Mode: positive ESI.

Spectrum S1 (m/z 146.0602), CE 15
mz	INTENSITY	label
117.058	40
117.062	12
118.065	100	C8H8N+ (loss of CO)
119.068	14
127.059	3
128.049	4
129.050	3
144.080	5
146.058	3
Annotation: Composition C9H8NO+; not identified further. It comes off at 118 s.

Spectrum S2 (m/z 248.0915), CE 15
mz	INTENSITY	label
117.033	100	C8H5O+
127.093	4
130.048	13
132.045	5	C8H6NO+
133.088	4
134.035	11
134.053	4
134.086	5
136.074	5
143.059	5
145.028	65	C9H5O2+
146.096	16	C10H12N+
148.111	7	C10H14N+ (loss of C3O4)
148.993	4
149.060	34	C9H9O2+ (loss of C4H5NO2)
158.118	4
160.097	5
160.798	4
167.006	9
173.098	6
177.055	55	C10H9O3+ (loss of C3H5NO)
177.086	4
187.070	4
187.974	4
191.106	4
192.099	5
221.773	7
237.843	6
Annotation: Likely formula C13H13NO4 ([M+H]+, ion C13H14NO4+). It comes off at 140 s.
Ranked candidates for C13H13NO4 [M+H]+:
  0.22 2-cyanoethyl (E)-3-(4-hydroxy-3-methoxyphenyl)prop-2-enoate, COc1cc(C=CC(=O)OCCC#N)ccc1O
  0.04 C=CC(=O)NC(=O)C=Cc1ccc(O)c(OC)c1 (in silico)
  0.74 something else

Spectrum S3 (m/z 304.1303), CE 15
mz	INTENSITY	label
103.055	4
130.066	100	C9H8N+
131.069	10
147.077	2
158.061	3
180.105	2
Annotation: Likely formula C15H17N3O4 ([M+H]+, ion C15H18N3O4+). Likely class: Carboxylic acids and derivatives. It comes off at 147 s.
Ranked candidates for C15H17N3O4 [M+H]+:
  0.21 indol-3-ylacetylglutamine, NC(=O)CCC(NC(=O)Cc1c[nH]c2ccccc12)C(=O)O
  0.03 NC(=O)C(CCC(=O)O)NC(=O)Cc1c[nH]c2ccccc12 (in silico)
  0.76 something else

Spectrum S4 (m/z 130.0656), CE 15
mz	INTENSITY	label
103.054	35	C8H7+ (loss of HCN)
104.048	6
128.049	21
130.066	100	C9H8N+ precursor
Annotation: Composition C9H8N+; not identified further. It comes off at 161 s.

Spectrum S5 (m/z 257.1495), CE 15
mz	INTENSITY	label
111.080	11	C7H11O+
112.086	3
128.107	5	C7H14NO+
129.066	7	C5H9N2O2+
130.050	100	C5H8NO3+
131.055	5
147.076	11	C5H11N2O3+
240.122	3
257.147	3	C12H21N2O4+ precursor
Annotation: Likely formula C12H20N2O4 ([M+H]+, ion C12H21N2O4+). Likely class: Carboxylic acids and derivatives. It comes off at 176 s.
Ranked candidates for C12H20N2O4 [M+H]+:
  0.08 C=CCCCCC(=O)NC(CCC(N)=O)C(=O)O (in silico)
  0.03 N(2)-[(2E)-3-methylhex-2-enoyl]-glutamine, CCCC(C)=CC(=O)NC(CCC(N)=O)C(=O)O
  0.89 something else

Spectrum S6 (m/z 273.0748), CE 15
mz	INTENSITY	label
109.064	8	C7H9O+
119.049	12	C8H7O+
120.051	4
120.081	6
121.069	4
123.044	4	C7H7O2+
125.023	3
144.102	4
145.062	5
147.044	26	C9H7O2+
148.910	4
151.917	3
152.038	6
153.018	100	C7H5O4+
154.023	15
155.084	4
159.085	4
165.051	5
169.064	4	C12H9O+
177.021	3
181.057	3
184.111	7
194.960	4
200.103	3
203.121	4
215.124	6
218.019	4
273.072	4
Annotation: Composition C15H13O5+; not identified further. Likely class: Flavonoids. It comes off at 225 s.

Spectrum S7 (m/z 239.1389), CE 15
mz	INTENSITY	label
105.069	3
106.067	6	C7H8N+
109.068	3
109.980	2
117.072	6
118.070	8
119.074	10
121.973	3
122.062	2
132.081	6	C9H10N+
134.096	100	C9H12N+
135.082	6	C9H11O+
135.100	11
139.007	3
153.070	2
159.954	2
169.920	3
183.077	2
198.127	4
198.134	5
209.107	2
Annotation: Likely formula C12H18N2O3 ([M+H]+, ion C12H19N2O3+). Likely class: Carboxylic acids and derivatives. It comes off at 249 s.
Ranked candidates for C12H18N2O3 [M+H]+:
  0.21 CC(=O)NC(CCCCn1cccc1)C(=O)O (in silico)
  0.79 something else

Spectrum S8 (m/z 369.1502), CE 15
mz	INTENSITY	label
162.999	2
181.010	1
193.120	68	C10H18NaO2+
194.088	2
194.123	8
199.021	11	C6H8NaO6+
212.229	1
217.031	3	C6H10NaO7+
369.151	100	C16H26NaO8+ precursor
Annotation: Likely formula C16H26O8 ([M+Na]+, ion C16H26NaO8+). It comes off at 254 s.

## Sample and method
Instrument: Waters SYNAPT G2-S
